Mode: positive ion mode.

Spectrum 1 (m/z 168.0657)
168.0655 <100> = C8H10NO3+ (precursor)
138.0549 <72> = C7H8NO2+ (loss of CH2O)
96.0444 <51> = C5H6NO+ (loss of C3H4O2)
140.0341 <45> = C6H6NO3+ (loss of C2H4)
126.0549 <19> = C6H8NO2+ (loss of C2H2O)
123.0917 <18>
150.0550 <17> = C8H8NO2+ (loss of H2O)
144.9976 <17>
84.9598 <16>
70.0654 <14> = C4H8N+ (loss of C4H2O3)
110.0351 <14>
140.0707 <14> = C7H10NO2+ (loss of CO)
127.0500 <12>
98.0600 <12> = C5H8NO+ (loss of C3H2O2)
122.0602 <12> = C7H8NO+ (loss of CH2O2)
84.0809 <10> = C5H10N+ (loss of C3O3)
124.0759 <7> = C7H10NO+ (loss of CO2)
95.0491 <6> = C6H7O+ (loss of C2H3NO2)
121.0840 <6>
130.9820 <6>
144.9576 <6>
109.0758 <6>
125.0707 <5>
141.0394 <5>
95.0604 <5>
123.0448 <5> = C7H7O2+ (loss of CH3NO)
56.9652 <4>
94.0651 <4> = C6H8N+ (loss of C2H2O3)
150.0914 <4>
151.0865 <4>
152.0698 <4>
80.0493 <4> = C5H6N+ (loss of C3H4O3)
162.9691 <4>
55.0182 <4> = C3H3O+ (loss of C5H7NO2)
126.0296 <4>
123.0552 <4>
Interpretation: Composition C8H10NO3+; not identified further. Confidence 0.98. Retention time: 0.5 min.

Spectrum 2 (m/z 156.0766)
110.0713 <100> = C5H8N3+ histidine immonium
138.0549 <25>
97.0284 <19> = C5H5O2+ (loss of CH5N3)
156.0769 <17> = C6H10N3O2+ (precursor)
113.9636 <16>
72.9373 <13>
70.0655 <9> = C4H8N+ (loss of C2H2N2O2)
131.9740 <7>
95.0602 <7> = C5H7N2+ (loss of CH3NO2)
132.9585 <6>
90.9477 <6>
114.0552 <6> = C5H8NO2+ (loss of CH2N2)
86.0601 <5> = C4H8NO+ (loss of C2H2N2O)
115.9639 <5>
129.0658 <5> = C5H9N2O2+ (loss of HCN)
56.9653 <5>
72.0810 <4> = C4H10N+ (loss of C2N2O2)
132.9777 <3>
Interpretation: histidine, NC(Cc1c[nH]cn1)C(=O)O; C6H9N3O2, [M+H]+. No standard was run. Likely class: Carboxylic acids and derivatives. Confidence 0.91. Retention time: 0.4 min.
Possible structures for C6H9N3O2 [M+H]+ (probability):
histidine, NC(Cc1c[nH]cn1)C(=O)O: 91%
other: 9%

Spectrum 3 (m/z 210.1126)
210.1120 <100> = C11H16NO3+ (precursor)
110.0599 <82> = C6H8NO+ (loss of C5H8O2)
101.0596 <59> = C5H9O2+ (loss of C6H7NO)
55.0547 <29> = C4H7+ (loss of C7H9NO3)
109.0759 <24>
83.0491 <14> = C5H7O+ (loss of C6H9NO2)
114.0665 <9>
84.0807 <8> = C5H10N+ (loss of C6H6O3)
166.0861 <7> = C9H12NO2+ (loss of C2H4O)
87.0439 <7> = C4H7O2+ (loss of C7H9NO)
123.0916 <6>
192.0650 <5>
70.0653 <5> = C4H8N+ (loss of C7H8O3)
152.0696 <4>
59.0494 <3>
114.0910 <3>
164.0703 <3>
167.1174 <2>
Interpretation: Composition C11H16NO3+; not identified further. Confidence 0.99. Retention time: 0.4 min.

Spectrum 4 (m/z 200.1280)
72.0810 <100> = C4H10N+ (loss of C6H8O3)
200.1266 <56> = C10H18NO3+ (precursor)
84.0809 <52> = C5H10N+ (loss of C5H8O3)
86.0966 <38> = C5H12N+ (loss of C5H6O3)
58.0656 <32> = C3H8N+ (loss of C7H10O3)
70.0656 <31> = C4H8N+ (loss of C6H10O3)
98.0966 <31> = C6H12N+ (loss of C4H6O3)
74.0967 <27> = C4H12N+ (loss of C6H6O3)
128.0819 <23>
181.0971 <21>
126.0548 <18> = C6H8NO2+ (loss of C4H10O)
128.1075 <18> = C7H14NO+ (loss of C3H4O2)
182.0930 <18> = C10H14O3+•
136.0756 <11> = C8H10NO+ (loss of C2H8O2)
153.1021 <10>
154.0972 <9>
55.0547 <9> = C4H7+ (loss of C6H11NO3)
182.1169 <8> = C10H16NO2+ (loss of H2O)
84.0446 <8> = C4H6NO+ (loss of C6H12O2)
182.0796 <7>
82.0650 <7> = C5H8N+ (loss of C5H10O3)
114.0660 <7>
139.0873 <7>
129.1017 <7>
154.0859 <7> = C8H12NO2+ (loss of C2H6O)
141.1019 <6>
155.0814 <6>
108.0448 <6> = C6H6NO+ (loss of C4H12O2)
144.0661 <6> = C6H10NO3+ (loss of C4H8)
100.0756 <6> = C5H10NO+ (loss of C5H8O2)
85.0285 <5> = C4H5O2+ (loss of C6H13NO)
150.0508 <5>
191.9391 <5>
154.0498 <5>
171.1479 <5>
130.0871 <5>
Interpretation: Composition C10H18NO3+; not identified further. Confidence 0.99. Retention time: 0.4 min.

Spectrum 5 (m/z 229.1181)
229.1181 <100> = C10H17N2O4+ (precursor)
70.0654 <22> = C4H8N+ (loss of C6H9NO4)
84.0808 <18> = C5H10N+ (loss of C5H7NO4)
100.0757 <18> = C5H10NO+ (loss of C5H7NO3)
183.1119 <17> = C9H15N2O2+ (loss of CH2O2)
86.0965 <15> = C5H12N+ (loss of C5H5NO4)
211.1078 <15> = C10H15N2O3+ (loss of H2O)
72.0810 <14> = C4H10N+ (loss of C6H7NO4)
182.1168 <12>
114.0660 <10>
81.0334 <10> = C5H5O+ (loss of C5H12N2O3)
193.0973 <10> = C10H13N2O2+ (loss of 2 H2O)
142.0859 <9> = C7H12NO2+ (loss of C3H5NO2)
83.0603 <9> = C4H7N2+ (loss of C6H10O4)
96.0438 <7> = C5H6NO+ (loss of C5H11NO3)
108.0442 <7> = C6H6NO+ (loss of C4H11NO3)
163.0386 <6>
136.0755 <4> = C8H10NO+ (loss of C2H7NO3)
132.0768 <4>
101.0596 <4> = C5H9O2+ (loss of C5H8N2O2)
129.1019 <4> = C6H13N2O+ (loss of C4H4O3)
99.0437 <4> = C5H7O2+ (loss of C5H10N2O2)
84.0443 <4> = C4H6NO+ (loss of C6H11NO3)
157.0492 <4> = C7H9O4+ (loss of C3H8N2)
94.0651 <3> = C6H8N+ (loss of C4H9NO4)
126.0545 <3> = C6H8NO2+ (loss of C4H9NO2)
139.0863 <3> = C7H11N2O+ (loss of C3H6O3)
102.0550 <3> = C4H8NO2+ (loss of C6H9NO2)
111.0434 <3> = C6H7O2+ (loss of C4H10N2O2)
58.0654 <3> = C3H8N+ (loss of C7H9NO4)
140.0702 <3> = C7H10NO2+ (loss of C3H7NO2)
116.0700 <2>
212.0902 <2>
175.0864 <2> = C10H11N2O+ (loss of 3 H2O)
154.0861 <2> = C8H12NO2+ (loss of C2H5NO2)
165.1022 <2> = C9H13N2O+ (loss of CH2O2 + H2O)
Interpretation: Composition C10H17N2O4+; not identified further. Confidence 0.99. Retention time: 0.4 min.

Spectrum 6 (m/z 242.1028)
70.0654 <100> = C4H8N+ (loss of C7H8O5)
100.0756 <95> = C5H10NO+ (loss of C6H6O4)
84.0808 <95> = C5H10N+ (loss of C6H6O5)
101.0597 <52> = C5H9O2+ (loss of C6H7NO3)
86.0966 <51> = C5H12N+ (loss of C6H4O5)
226.0696 <34>
150.0914 <33> = C9H12NO+ (loss of C2H4O4)
146.0922 <32>
147.1127 <27>
116.0708 <26> = C5H10NO2+ (loss of C6H6O3)
129.1020 <25>
118.0864 <17> = C5H12NO2+ (loss of C6H4O3)
55.0547 <16> = C4H7+ (loss of C7H9NO5)
84.0445 <15> = C4H6NO+ (loss of C7H10O4)
126.0916 <13> = C7H12NO+ (loss of C4H4O4)
72.0812 <12> = C4H10N+ (loss of C7H6O5)
226.1231 <12>
86.0598 <12> = C4H8NO+ (loss of C7H8O4)
158.0926 <11>
225.1231 <10>
112.0758 <10> = C6H10NO+ (loss of C5H6O4)
102.0553 <10> = C4H8NO2+ (loss of C7H8O3)
153.1023 <10>
130.0863 <9> = C6H12NO2+ (loss of C5H4O3)
115.0868 <9>
198.1238 <9>
114.0914 <9> = C6H12NO+ (loss of C5H4O4)
81.0338 <9> = C5H5O+ (loss of C6H11NO4)
226.1548 <9>
87.0440 <9> = C4H7O2+ (loss of C7H9NO3)
152.0710 <9> = C8H10NO2+ (loss of C3H6O3)
142.0319 <9>
82.0658 <8> = C5H8N+ (loss of C6H8O5)
83.0496 <7> = C5H7O+ (loss of C6H9NO4)
105.0273 <7>
128.0822 <7>
Interpretation: Composition C11H16NO5+; not identified further. Likely class: Carboxylic acids and derivatives. Confidence 0.93. Retention time: 0.5 min.
Possible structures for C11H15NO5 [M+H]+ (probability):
O=C(O)CC=CCC(=O)N1CCCC1C(=O)O (in silico): 9%
2-[[(2E,4E)-hexa-2,4-dienoyl]amino]pentanedioic acid, CC=CC=CC(=O)NC(CCC(=O)O)C(=O)O: 6%
other: 85%

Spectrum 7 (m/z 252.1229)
252.1229 <100> = C13H18NO4+ (precursor)
152.0706 <64> = C8H10NO2+ (loss of C5H8O2)
136.0618 <47>
101.0596 <34> = C5H9O2+ (loss of C8H9NO2)
55.0547 <23> = C4H7+ (loss of C9H11NO4)
84.0810 <19> = C5H10N+ (loss of C8H8O4)
137.0456 <17>
72.0810 <11> = C4H10N+ (loss of C9H8O4)
83.0492 <11> = C5H7O+ (loss of C8H11NO3)
70.0654 <10> = C4H8N+ (loss of C9H10O4)
206.1037 <10>
151.0865 <5>
117.0545 <5> = C5H9O3+ (loss of C8H9NO)
161.0710 <5>
118.0648 <5> = C8H8N+ (loss of C5H10O4)
121.0646 <4> = C8H9O+ (loss of C5H9NO3)
110.0714 <4>
172.0385 <4> = C10H6NO2+ (loss of C3H12O2)
235.1077 <3>
234.0750 <3>
207.0764 <3>
86.0963 <3> = C5H12N+ (loss of C8H6O4)
233.0916 <3>
99.0443 <3> = C5H7O2+ (loss of C8H11NO2)
153.1027 <3>
217.2404 <3>
165.1034 <2>
130.0870 <2>
144.0430 <2>
79.0811 <2>
72.0771 <2>
Interpretation: Composition C13H18NO4+; not identified further. Confidence 0.99. Retention time: 0.5 min.

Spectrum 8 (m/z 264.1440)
200.1281 <100> = C10H18NO3+ (loss of CH2O2 + H2O)
246.1336 <57> = C11H20NO5+ (loss of H2O)
228.1233 <51> = C11H18NO4+ (loss of 2 H2O)
86.0965 <34> = C5H12N+ (loss of C6H10O6)
84.0808 <31> = C5H10N+ (loss of C6H12O6)
218.1385 <28> = C10H20NO4+ (loss of CH2O2)
142.0862 <26> = C7H12NO2+ (loss of C4H10O4)
70.0654 <24> = C4H8N+ (loss of C7H14O6)
170.1173 <24> = C9H16NO2+ (loss of C2H6O4)
264.1428 <22> = C11H22NO6+ (precursor)
166.0723 <21>
182.1175 <19> = C10H16NO2+ (loss of CH6O4)
131.0577 <17>
96.0443 <15> = C5H6NO+ (loss of C6H16O5)
81.0337 <14> = C5H5O+ (loss of C6H17NO5)
98.9755 <8>
165.1020 <6>
158.9969 <6>
88.0394 <6> = C3H6NO2+ (loss of C8H16O4)
127.0858 <6>
246.0789 <6>
128.0705 <6> = C6H10NO2+ (loss of C5H12O4)
136.0865 <5>
101.0596 <5> = C5H9O2+ (loss of C6H13NO4)
128.1069 <5> = C7H14NO+ (loss of C4H8O5)
85.0284 <5> = C4H5O2+ (loss of C7H17NO4)
124.0749 <5> = C7H10NO+ (loss of C4H12O5)
115.0390 <5> = C5H7O3+ (loss of C6H15NO3)
130.0862 <5> = C6H12NO2+ (loss of C5H10O4)
72.0810 <5> = C4H10N+ (loss of C7H12O6)
144.9805 <5>
114.0546 <5> = C5H8NO2+ (loss of C6H14O4)
98.0967 <4> = C6H12N+ (loss of C5H10O6)
170.0819 <4> = C8H12NO3+ (loss of C3H10O3)
55.0549 <4> = C4H7+
118.0859 <4> = C5H12NO2+ (loss of C6H10O4)
Interpretation: C11H22NO6+; most likely C11H21NO6 as [M+H]+. No structure assigned. Likely class: Carboxylic acids and derivatives. Confidence 0.89. Retention time: 0.4 min.
Possible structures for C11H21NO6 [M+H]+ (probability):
CC(C)CC(NCC(=O)C(O)C(O)CO)C(=O)O: 19%
CC(C)CC(NCC1(O)OCC(O)C1O)C(=O)O (in silico): 6%
other: 75%

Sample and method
Organism or sample type: Rattus
Mass spectrometer: Q Exactive
Preparation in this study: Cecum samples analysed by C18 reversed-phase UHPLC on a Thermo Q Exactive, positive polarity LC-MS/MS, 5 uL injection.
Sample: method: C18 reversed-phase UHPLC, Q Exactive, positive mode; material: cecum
Title: SEED - Rat Cecum
Keywords: SEED, CMI, rat, cecum
Accession: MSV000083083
